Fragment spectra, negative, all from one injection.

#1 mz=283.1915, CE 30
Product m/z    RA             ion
283.194        1.000          C16H27O4- precursor
239.199        0.364
239.165        0.366          C14H23O3- (loss of C2H4O)
211.958        0.235
124.889        0.246
83.050         0.363          C5H7O-
57.035         0.416          C3H5O-
-> The ion is C16H27O4-. RT 8.5 min.

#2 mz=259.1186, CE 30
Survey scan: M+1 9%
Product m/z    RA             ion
259.119        1.000          C12H19O6- precursor
143.071        0.210          C7H11O3- (loss of C5H8O3)
111.081        0.195          C7H11O- (loss of C5H8O5)
99.045         0.129          C5H7O2- (loss of C7H12O4)
97.066         0.183          C6H9O- (loss of C6H10O5)
87.009         0.824          C3H3O3- (loss of C9H16O3)
73.029         0.259          C3H5O2- (loss of C9H14O4)
59.014         0.613          C2H3O2-
57.035         0.143          C3H5O-
-> The ion is C12H19O6-. RT 8.5 min.

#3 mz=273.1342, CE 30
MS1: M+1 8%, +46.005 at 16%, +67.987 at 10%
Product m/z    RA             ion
273.136        0.919          C13H21O6- precursor
238.948        0.196
229.929        0.167
213.077        0.572          C10H13O5- (loss of C3H8O)
177.004        0.173
173.138        0.197
169.086        0.260
99.046         0.191          C5H7O2- (loss of C8H14O4)
87.045         0.207          C4H7O2- (loss of C9H14O4)
87.009         0.390          C3H3O3- (loss of C10H18O3)
82.929         0.173
82.892         0.192
73.030         0.183          C3H5O2-
59.014         1.000          C2H3O2-
57.087         0.180
-> The ion is C13H21O6-. RT 8.5 min.

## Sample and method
Organism: Caenorhabditis elegans
Mass spectrometer: Thermo Orbitrap ID-X Tribrid
This injection: genotype: osm-8(dr170) ptr-23(dr180) double mutant; method: negative mode lipidomics, C18; material: whole worms (day 1 adults); medium: NGM plates with OP50, 51 mM NaCl; time: day 1 adult; chromatography: Reversed phase; Thermo Accucore Vanquish C18+ UHPLC (100 x 2.1mm, 1.5um)
Data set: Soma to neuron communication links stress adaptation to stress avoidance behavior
